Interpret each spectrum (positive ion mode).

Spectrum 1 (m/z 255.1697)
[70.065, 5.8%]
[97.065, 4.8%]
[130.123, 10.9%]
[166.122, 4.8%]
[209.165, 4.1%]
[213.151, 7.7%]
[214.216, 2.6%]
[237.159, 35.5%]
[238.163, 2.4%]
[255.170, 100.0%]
Likely formula C13H22N2O3 ([M+H]+, ion C13H23N2O3+). Class: Carboxylic acids and derivatives. Confidence 0.74. RT 308 s.
Annotated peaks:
  70.065: C4H8N+
  97.065: C6H9O+
  130.123: C7H16NO+
  166.122: C10H16NO+ loss of C3H7NO2
  209.165: C12H21N2O+ loss of CH2O2
  237.159: C13H21N2O2+ loss of H2O
  255.170: C13H23N2O3+ (precursor)

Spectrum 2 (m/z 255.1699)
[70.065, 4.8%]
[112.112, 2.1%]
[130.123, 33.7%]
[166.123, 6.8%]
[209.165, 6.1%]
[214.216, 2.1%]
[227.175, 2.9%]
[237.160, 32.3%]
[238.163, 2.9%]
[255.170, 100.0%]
Likely formula C13H22N2O3 ([M+H]+, ion C13H23N2O3+). Class: Carboxylic acids and derivatives. Confidence 0.77. RT 332 s.
Annotated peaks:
  70.065: C4H8N+
  112.112: C7H14N+
  130.123: C7H16NO+
  166.123: C10H16NO+ loss of C3H7NO2
  209.165: C12H21N2O+ loss of CH2O2
  227.175: C12H23N2O2+ loss of CO
  237.160: C13H21N2O2+ loss of H2O
  255.170: C13H23N2O3+ (precursor)

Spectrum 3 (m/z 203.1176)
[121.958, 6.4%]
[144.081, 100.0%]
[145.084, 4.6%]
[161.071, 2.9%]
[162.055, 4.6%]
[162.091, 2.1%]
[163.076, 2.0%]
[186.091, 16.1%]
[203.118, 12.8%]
Likely formula C12H14N2O ([M+H]+, ion C12H15N2O+). Confidence 0.95. RT 546 s.
Annotated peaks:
  144.081: C10H10N+ loss of C2H5NO
  186.091: C12H12NO+ loss of NH3
  203.118: C12H15N2O+ (precursor)
Candidates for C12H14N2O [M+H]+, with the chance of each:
  N-Acetyltryptamine, CC(=O)NCCc1c[nH]c2ccccc12: 0.19
  something else: 0.81

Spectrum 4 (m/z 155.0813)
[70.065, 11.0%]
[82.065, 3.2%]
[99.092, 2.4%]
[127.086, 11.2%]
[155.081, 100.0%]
Cyclo-prolylglycine, O=C1NCC(=O)N2CCCC12 or a close isomer (C7H10N2O2, [M+H]+). Class: Carboxylic acids and derivatives. Confidence 0.92. RT 187 s.
Annotated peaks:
  70.065: C4H8N+ loss of C3H3NO2
  82.065: C5H8N+ loss of C2H3NO2
  99.092: C5H11N2+ loss of C2O2
  127.086: C6H11N2O+ loss of CO
  155.081: C7H11N2O2+ (precursor)
Candidates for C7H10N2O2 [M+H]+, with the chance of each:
  Cyclo-prolylglycine, O=C1NCC(=O)N2CCCC12: 0.92
  something else: 0.08

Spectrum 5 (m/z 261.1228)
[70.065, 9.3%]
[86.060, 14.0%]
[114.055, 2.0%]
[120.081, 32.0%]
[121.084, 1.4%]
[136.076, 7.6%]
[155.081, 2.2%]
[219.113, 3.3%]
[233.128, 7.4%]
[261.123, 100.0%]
Likely formula C14H16N2O3 ([M+H]+, ion C14H17N2O3+). Class: Carboxylic acids and derivatives. Confidence 0.91. RT 270 s.
Annotated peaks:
  70.065: C4H8N+
  86.060: C4H8NO+
  114.055: C5H8NO2+
  120.081: C8H10N+
  136.076: C8H10NO+
  155.081: C7H11N2O2+
  219.113: C12H15N2O2+ loss of C2H2O
  233.128: C13H17N2O2+ loss of CO
  261.123: C14H17N2O3+ (precursor)
Candidates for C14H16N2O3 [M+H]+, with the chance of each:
  cyclo(Phe-4-Hyp), O=C1C(Cc2ccccc2)N=C(O)C2CC(O)CN12: 0.30
  cyclo(tyrosyl-prolyl), O=C1NC(Cc2ccc(O)cc2)C(=O)N2CCCC12: 0.27
  cyclo(-L-Phe-D-6-Hyp), O=C1C(Cc2ccccc2)N=C(O)C2(O)CCCN12: 0.09
  O=C1NC(Cc2ccccc2)C(=O)N2CCC(O)C12: 0.03
  something else: 0.31

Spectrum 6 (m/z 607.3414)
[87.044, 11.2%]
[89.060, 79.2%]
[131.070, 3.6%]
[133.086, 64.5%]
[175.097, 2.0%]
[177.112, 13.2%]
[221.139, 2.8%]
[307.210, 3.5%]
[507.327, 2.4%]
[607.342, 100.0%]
Neutral formula C27H48N6O8 ([M+Na]+); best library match dehydroxynocardamine, SMILES C1CC(=O)NCCCCCN(O)C(=O)CCC(=O)NCCCCCN(O)C(=O)CCC(=O)NCCCCCNC1=O. RT 245 s.
Annotated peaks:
  87.044: C4H7O2+
  131.070: C6H11O3+
  175.097: C8H15O4+
  307.210: C14H28N4NaO2+
  607.342: C27H48N6NaO8+ (precursor)

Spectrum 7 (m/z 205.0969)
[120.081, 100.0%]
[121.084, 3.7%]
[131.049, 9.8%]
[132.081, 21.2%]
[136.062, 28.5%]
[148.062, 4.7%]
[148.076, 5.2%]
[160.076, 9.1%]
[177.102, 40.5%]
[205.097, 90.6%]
Likely formula C11H12N2O2 ([M+H]+, ion C11H13N2O2+). Class: Carboxylic acids and derivatives. Confidence 0.98. RT 223 s.
Annotated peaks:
  120.081: C8H10N+ loss of C3H3NO2
  131.049: C9H7O+ loss of C2H6N2O
  132.081: C9H10N+ loss of C2H3NO2
  148.076: C9H10NO+ loss of C2H3NO
  160.076: C10H10NO+ loss of CH3NO
  177.102: C10H13N2O+ loss of CO
  205.097: C11H13N2O2+ (precursor)
Candidates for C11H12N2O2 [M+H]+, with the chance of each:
  O=C1CNC(=O)C(Cc2ccccc2)N1: 0.30
  2-(aminomethyl)-4-benzyl-4H-1,3-oxazol-5-one, NCC1=NC(Cc2ccccc2)C(=O)O1: 0.04
  something else: 0.66

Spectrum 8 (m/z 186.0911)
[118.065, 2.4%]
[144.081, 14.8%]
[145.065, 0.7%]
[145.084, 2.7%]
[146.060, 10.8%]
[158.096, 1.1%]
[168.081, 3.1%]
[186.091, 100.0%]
The ion is C12H12NO+. Confidence 1.00. RT 547 s.
Annotated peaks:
  118.065: C8H8N+ loss of C4H4O
  144.081: C10H10N+ loss of C2H2O
  145.065: C10H9O+ loss of C2H3N
  146.060: C9H8NO+ loss of C3H4
  158.096: C11H12N+ loss of CO
  168.081: C12H10N+ loss of H2O
  186.091: C12H12NO+ (precursor)

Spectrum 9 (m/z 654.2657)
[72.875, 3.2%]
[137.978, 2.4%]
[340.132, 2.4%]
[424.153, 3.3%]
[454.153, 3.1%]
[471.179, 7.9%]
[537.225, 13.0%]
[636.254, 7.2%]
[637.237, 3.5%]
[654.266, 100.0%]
Formula C33H38F2N5O5P ([M+H]+), rings plus double bonds: 17. No structure assigned. RT 238 s.
Annotated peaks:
  537.225: C28H34N4O5P+
  636.254: C33H37F2N5O4P+ loss of H2O
  637.237: C33H36F2N4O5P+ loss of NH3
  654.266: C33H39F2N5O5P+ (precursor)

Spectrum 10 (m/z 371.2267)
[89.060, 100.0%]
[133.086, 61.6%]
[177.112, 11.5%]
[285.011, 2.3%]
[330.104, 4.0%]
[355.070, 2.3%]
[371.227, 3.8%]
Octaethylene glycol, OCCOCCOCCOCCOCCOCCOCCOCCO; C16H34O9, [M+H]+. No standard was run. Class: Organooxygen compounds. Confidence 0.90. RT 197 s.
Annotated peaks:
  89.060: C4H9O2+
  133.086: C6H13O3+
  177.112: C8H17O4+
  371.227: C16H35O9+ (precursor)
Candidates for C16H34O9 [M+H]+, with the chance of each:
  Octaethylene glycol, OCCOCCOCCOCCOCCOCCOCCOCCO: 0.90
  something else: 0.10

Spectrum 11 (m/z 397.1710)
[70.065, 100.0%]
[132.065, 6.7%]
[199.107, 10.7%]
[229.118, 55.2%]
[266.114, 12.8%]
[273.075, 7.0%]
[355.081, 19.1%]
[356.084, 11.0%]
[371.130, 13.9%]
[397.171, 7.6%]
Likely formula C17H24N4O7 ([M+H]+, ion C17H25N4O7+). Confidence 0.92. RT 188 s.
Annotated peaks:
  70.065: C4H8N+
  132.065: C5H10NO3+
  199.107: C9H15N2O3+
  229.118: C10H17N2O4+
  266.114: C12H16N3O4+
  273.075: C15H13O5+
  397.171: C17H25N4O7+ (precursor)
Candidates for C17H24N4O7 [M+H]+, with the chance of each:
  O=C1CCC(C(=O)NCC(=O)N2CCCC2C(=O)N2CC(O)CC2C(=O)O)N1 (in silico): 0.17
  something else: 0.83

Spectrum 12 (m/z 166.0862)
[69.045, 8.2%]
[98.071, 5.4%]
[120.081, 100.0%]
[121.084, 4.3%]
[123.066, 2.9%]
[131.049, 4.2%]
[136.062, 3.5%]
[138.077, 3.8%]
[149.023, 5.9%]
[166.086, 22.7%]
The ion is C9H12NO2+. Confidence 1.00. RT 189 s.
Annotated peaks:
  120.081: C8H10N+ loss of CH2O2
  131.049: C9H7O+ loss of H2O + NH3
  166.086: C9H12NO2+ (precursor)
Candidates, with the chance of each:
  Cinnamic acid, O=C(O)C=Cc1ccccc1 as [M+NH4]+: 0.30
  Phenylalanine, NC(Cc1ccccc1)C(=O)O as [M+H]+: 0.10
  something else: 0.60

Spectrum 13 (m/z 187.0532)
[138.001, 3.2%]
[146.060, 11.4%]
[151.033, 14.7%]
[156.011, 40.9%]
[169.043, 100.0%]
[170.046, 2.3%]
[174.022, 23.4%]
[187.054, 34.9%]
Likely formula C7H10N2O2S ([M+H]+, ion C7H11N2O2S+). Class: Azoles. Confidence 0.98. RT 213 s.
Annotated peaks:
  151.033: C7H7N2S+ loss of 2 H2O
  156.011: C6H6NO2S+ loss of CH5N
  169.043: C7H9N2OS+ loss of H2O
  187.054: C7H11N2O2S+ (precursor)
Candidates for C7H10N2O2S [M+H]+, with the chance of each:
  2-(1-hydroxyethyl)-N-methyl-1,3-thiazole-4-carboxamide, CNC(=O)c1csc(C(C)O)n1: 0.47
  something else: 0.53

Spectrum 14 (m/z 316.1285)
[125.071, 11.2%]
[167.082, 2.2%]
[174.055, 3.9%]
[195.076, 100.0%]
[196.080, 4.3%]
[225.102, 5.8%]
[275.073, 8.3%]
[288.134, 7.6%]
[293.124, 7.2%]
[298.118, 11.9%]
Likely formula C16H17N3O4 ([M+H]+, ion C16H18N3O4+). Confidence 0.95. RT 344 s.
Annotated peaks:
  125.071: C6H9N2O+
  195.076: C9H11N2O3+
  225.102: C14H13N2O+ loss of C2H5NO3
  288.134: C15H18N3O3+ loss of CO
  298.118: C16H16N3O3+ loss of H2O

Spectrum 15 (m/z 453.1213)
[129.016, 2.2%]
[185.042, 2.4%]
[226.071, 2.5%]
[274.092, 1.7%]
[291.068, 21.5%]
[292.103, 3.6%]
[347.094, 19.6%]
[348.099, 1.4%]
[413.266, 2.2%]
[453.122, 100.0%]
Likely formula C15H26O14 ([M+Na]+, ion C15H26NaO14+). Confidence 0.96. RT 144 s.
Annotated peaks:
  129.016: C3H6NaO4+
  185.042: C6H10NaO5+
  291.068: C9H16NaO9+
  347.094: C12H20NaO10+
  453.122: C15H26NaO14+ (precursor)
Candidates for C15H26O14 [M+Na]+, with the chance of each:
  A-Mannopyranosyl-(1->2)-a-glucopyran, O=C(O)C(CO)OC1OC(CO)C(O)C(O)C1OC1OC(CO)C(O)C(O)C1O: 0.07
  2-O-[alpha-glucosyl-(1->6)-glucosyl]-glyceric acid, O=C(O)C(CO)OC1OC(COC2OC(CO)C(O)C(O)C2O)C(O)C(O)C1O: 0.05
  something else: 0.88

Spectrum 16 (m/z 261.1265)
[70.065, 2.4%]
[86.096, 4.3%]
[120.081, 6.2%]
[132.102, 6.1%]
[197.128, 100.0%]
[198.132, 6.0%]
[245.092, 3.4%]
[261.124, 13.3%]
Likely formula C11H20N2O3S ([M+H]+, ion C11H21N2O3S+). Class: Carboxylic acids and derivatives. Confidence 0.97. RT 199 s.
Annotated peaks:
  86.096: C5H12N+
  120.081: C8H10N+
  132.102: C6H14NO2+
  197.128: C10H17N2O2+ loss of CH4OS
  261.124: C11H21N2O3S+ (precursor)

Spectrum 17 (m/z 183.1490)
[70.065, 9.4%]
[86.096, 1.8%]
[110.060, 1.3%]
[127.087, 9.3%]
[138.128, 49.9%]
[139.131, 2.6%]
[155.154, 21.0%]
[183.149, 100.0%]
Tentative composition C10H19N2O+. Class: Carboxylic acids and derivatives. Confidence 0.81. RT 345 s.
Annotated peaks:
  70.065: C4H8N+
  127.087: C6H11N2O+ loss of C4H8
  138.128: C9H16N+ loss of CH3NO
  155.154: C9H19N2+ loss of CO
  183.149: C10H19N2O+ (precursor)

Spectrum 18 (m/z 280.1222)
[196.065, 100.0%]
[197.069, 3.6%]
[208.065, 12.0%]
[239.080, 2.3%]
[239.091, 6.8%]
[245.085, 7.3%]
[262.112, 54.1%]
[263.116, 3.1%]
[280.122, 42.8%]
Likely formula C12H17N5OS ([M+H]+, ion C12H18N5OS+). Confidence 0.96. RT 544 s.
Annotated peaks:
  196.065: C7H10N5S+ loss of C5H8O
  208.065: C8H10N5S+ loss of C4H8O
  245.085: C12H13N4S+ loss of H2O + NH3
  262.112: C12H16N5S+ loss of H2O
  280.122: C12H18N5OS+ (precursor)
Candidates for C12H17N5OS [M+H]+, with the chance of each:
  CSc1nc(NCC=C(C)CO)c2c(ncn2C)n1: 0.19
  CSc1nc(NCC=C(C)CO)c2ncn(C)c2n1 (in silico): 0.06
  CSc1nc(N(C)CC=C(C)CO)c2[nH]cnc2n1 (in silico): 0.04
  something else: 0.71

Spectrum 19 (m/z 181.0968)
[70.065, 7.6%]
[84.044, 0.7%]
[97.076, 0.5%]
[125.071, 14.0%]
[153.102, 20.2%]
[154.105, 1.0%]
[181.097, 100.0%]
The ion is C9H13N2O2+. Confidence 1.00. RT 186 s.
Annotated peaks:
  70.065: C4H8N+
  125.071: C6H9N2O+ loss of C3H4O
  153.102: C8H13N2O+ loss of CO
  181.097: C9H13N2O2+ (precursor)

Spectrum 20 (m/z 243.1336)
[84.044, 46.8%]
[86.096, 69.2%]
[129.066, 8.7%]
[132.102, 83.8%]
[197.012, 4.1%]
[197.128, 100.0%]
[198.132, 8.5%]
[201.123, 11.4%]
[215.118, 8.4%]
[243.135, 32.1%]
Likely formula C11H18N2O4 ([M+H]+, ion C11H19N2O4+). Class: Carboxylic acids and derivatives. Confidence 0.81. RT 265 s.
Annotated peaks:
  84.044: C4H6NO+
  86.096: C5H12N+
  129.066: C5H9N2O2+
  132.102: C6H14NO2+
  197.128: C10H17N2O2+ loss of CH2O2
  201.123: C9H17N2O3+ loss of C2H2O
  243.135: C11H19N2O4+ (precursor)
Candidates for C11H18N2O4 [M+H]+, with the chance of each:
  3-(5-butan-2-yl-3,6-dioxopiperazin-2-yl)propanoic acid, CCC(C)C1NC(=O)C(CCC(=O)O)NC1=O: 0.07
  PyroglutamylIsoleucine, CCC(C)C(NC(=O)C1CCC(=O)N1)C(=O)O: 0.06
  Pyroglutamylleucine, CC(C)CC(NC(=O)C1CCC(=O)N1)C(=O)O: 0.05
  something else: 0.82

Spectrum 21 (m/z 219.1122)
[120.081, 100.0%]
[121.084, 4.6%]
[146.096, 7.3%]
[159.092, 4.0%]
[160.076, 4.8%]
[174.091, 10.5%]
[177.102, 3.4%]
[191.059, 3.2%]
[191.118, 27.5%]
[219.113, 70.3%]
The ion is C12H15N2O2+. Class: Carboxylic acids and derivatives. Confidence 1.00. RT 269 s.
Annotated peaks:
  120.081: C8H10N+ loss of C4H5NO2
  146.096: C10H12N+ loss of C2H3NO2
  159.092: C10H11N2+ loss of C2H4O2
  160.076: C10H10NO+ loss of C2H5NO
  174.091: C11H12NO+ loss of CH3NO
  191.118: C11H15N2O+ loss of CO
  219.113: C12H15N2O2+ (precursor)

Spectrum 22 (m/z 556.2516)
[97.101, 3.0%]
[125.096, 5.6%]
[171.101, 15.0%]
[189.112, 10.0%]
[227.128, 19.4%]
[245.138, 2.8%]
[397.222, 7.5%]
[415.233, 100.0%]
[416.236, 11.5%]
The ion is C23H43NO12P+. Class: Glycerophospholipids. Confidence 0.99. RT 538 s.
Annotated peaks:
  125.096: C8H13O+
  171.101: C9H15O3+
  189.112: C9H17O4+
  227.128: C12H19O4+
  397.222: C21H33O7+
  415.233: C21H35O8+

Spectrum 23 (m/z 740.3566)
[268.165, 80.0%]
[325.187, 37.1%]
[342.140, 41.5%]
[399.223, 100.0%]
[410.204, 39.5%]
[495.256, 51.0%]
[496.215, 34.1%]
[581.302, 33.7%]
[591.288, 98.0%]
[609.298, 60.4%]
C40H47FN7O6+ fits the precursor and fragments; [M+H]+ of C40H46FN7O6. Structure not assigned. RT 189 s.
Annotated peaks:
  268.165: C13H22N3O3+
  325.187: C15H25N4O4+
  495.256: C31H32FN4O+
  496.215: C29H27FN5O2+

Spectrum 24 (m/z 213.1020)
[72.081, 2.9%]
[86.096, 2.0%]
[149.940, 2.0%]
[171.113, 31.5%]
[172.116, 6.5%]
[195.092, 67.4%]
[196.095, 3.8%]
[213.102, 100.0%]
Likely formula C13H12N2O ([M+H]+, ion C13H13N2O+). Confidence 0.93. RT 200 s.
Annotated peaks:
  195.092: C13H11N2+ loss of H2O
  213.102: C13H13N2O+ (precursor)
Candidates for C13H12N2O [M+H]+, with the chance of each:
  Cordysinin C, CC(O)c1nccc2c1[nH]c1ccccc12: 0.07
  2-(9H-beta-Carbolin-1-yl)ethanol, OCCc1nccc2c1[nH]c1ccccc12: 0.04
  something else: 0.89

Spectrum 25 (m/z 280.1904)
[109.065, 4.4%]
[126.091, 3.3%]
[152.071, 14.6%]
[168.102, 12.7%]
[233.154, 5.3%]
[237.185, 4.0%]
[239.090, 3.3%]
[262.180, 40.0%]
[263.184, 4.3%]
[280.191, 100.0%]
Likely formula C16H25NO3 ([M+H]+, ion C16H26NO3+). Confidence 0.95. RT 514 s.
Annotated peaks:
  109.065: C7H9O+
  126.091: C7H12NO+
  152.071: C8H10NO2+
  168.102: C9H14NO2+
  233.154: C15H21O2+ loss of CH5NO
  237.185: C15H25O2+ loss of HNCO
  262.180: C16H24NO2+ loss of H2O
  280.191: C16H26NO3+ (precursor)

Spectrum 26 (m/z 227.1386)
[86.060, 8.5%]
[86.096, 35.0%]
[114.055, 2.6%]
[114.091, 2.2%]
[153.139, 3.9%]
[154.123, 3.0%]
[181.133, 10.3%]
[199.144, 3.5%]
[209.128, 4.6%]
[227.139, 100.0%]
Likely formula C11H18N2O3 ([M+H]+, ion C11H19N2O3+). Class: Carboxylic acids and derivatives. Confidence 0.96. RT 220 s.
Annotated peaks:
  86.060: C4H8NO+
  86.096: C5H12N+
  114.055: C5H8NO2+
  114.091: C6H12NO+
  153.139: C9H17N2+ loss of C2H2O3
  154.123: C9H16NO+ loss of C2H3NO2
  181.133: C10H17N2O+ loss of CH2O2
  199.144: C10H19N2O2+ loss of CO
  209.128: C11H17N2O2+ loss of H2O
  227.139: C11H19N2O3+ (precursor)
Candidates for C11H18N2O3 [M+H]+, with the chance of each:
  CC(C)CC1NC(=O)C2C(O)CCN2C1=O: 0.27
  cyclo(L-Leu-L-4-Hyp), CC(C)CC1NC(=O)C2CC(O)CN2C1=O: 0.12
  cyclo(2-Hydroxy-Pro-Leu), CC(C)CC1NC(=O)C2(O)CCCN2C1=O: 0.09
  CCC(C)C1NC(=O)C2C(O)CCN2C1=O: 0.06
  CC(C)CC1N=C(O)C2CCC(O)N2C1=O: 0.06
  something else: 0.40

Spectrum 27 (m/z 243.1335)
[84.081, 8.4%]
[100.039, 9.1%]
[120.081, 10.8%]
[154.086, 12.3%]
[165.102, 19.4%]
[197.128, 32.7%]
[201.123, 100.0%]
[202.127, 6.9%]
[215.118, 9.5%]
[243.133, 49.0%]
Tentative: UNII-73HDP58ZFK (C11H18N2O4, [M+H]+), CC(=O)N(O)CCCCCN1C(=O)CCC1=O, or a close isomer. Could also be CC(=O)N(O)CCCCCn1c(O)ccc1O. RT 240 s.
Annotated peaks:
  84.081: C5H10N+
  100.039: C4H6NO2+
  154.086: C8H12NO2+ loss of C3H7NO2
  165.102: C9H13N2O+ loss of C2H6O3
  201.123: C9H17N2O3+ loss of C2H2O
  243.133: C11H19N2O4+ (precursor)

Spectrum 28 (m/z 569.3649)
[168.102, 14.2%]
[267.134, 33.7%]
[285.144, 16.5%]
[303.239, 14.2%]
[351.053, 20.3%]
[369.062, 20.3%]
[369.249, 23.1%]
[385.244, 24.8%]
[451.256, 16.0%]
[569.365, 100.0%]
Likely formula C27H48N6O7 ([M+H]+, ion C27H49N6O7+). Confidence 0.90. RT 224 s.
Annotated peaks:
  168.102: C9H14NO2+
  267.134: C13H19N2O4+
  285.144: C13H21N2O5+
  303.239: C14H31N4O3+
  369.249: C18H33N4O4+
  385.244: C18H33N4O5+
  451.256: C22H35N4O6+
  569.365: C27H49N6O7+ (precursor)

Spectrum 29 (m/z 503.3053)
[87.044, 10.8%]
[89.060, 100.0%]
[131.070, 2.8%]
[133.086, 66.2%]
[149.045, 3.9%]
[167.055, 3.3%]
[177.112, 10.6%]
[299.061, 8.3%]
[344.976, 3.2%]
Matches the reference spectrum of undecaethylene glycol. Formula C22H46O12, ion [M+H]+, structure OCCOCCOCCOCCOCCOCCOCCOCCOCCOCCOCCO. RT 219 s.
Annotated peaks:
  87.044: C4H7O2+
  89.060: C4H9O2+
  131.070: C6H11O3+
  133.086: C6H13O3+
  177.112: C8H17O4+

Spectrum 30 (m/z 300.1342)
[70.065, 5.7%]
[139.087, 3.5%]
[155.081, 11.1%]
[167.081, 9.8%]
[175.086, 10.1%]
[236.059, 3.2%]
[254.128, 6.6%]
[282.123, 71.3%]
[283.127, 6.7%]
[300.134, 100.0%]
Likely formula C16H17N3O3 ([M+H]+, ion C16H18N3O3+). Confidence 0.96. RT 264 s.
Annotated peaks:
  70.065: C4H8N+
  139.087: C7H11N2O+
  155.081: C7H11N2O2+
  167.081: C8H11N2O2+
  175.086: C10H11N2O+
  254.128: C15H16N3O+ loss of CH2O2
  282.123: C16H16N3O2+ loss of H2O
  300.134: C16H18N3O3+ (precursor)
Candidates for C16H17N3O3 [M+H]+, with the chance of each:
  O=C1C2CC3(O)c4ccccc4NC3N2C(=O)C2CCCN12: 0.45
  O=C1NC(CC23OC2Nc2ccccc23)C(=O)N2CCCC12 (in silico): 0.03
  something else: 0.52

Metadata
Species: Micromonospora chokoriensis
Instrument: Q Exactive
Medium: A1 agar
Method: Q Exactive
Extract: Bligh and Dyer extraction, lower layer, methanol reconstituted
Project: Micromonospora DesFerrioxamines
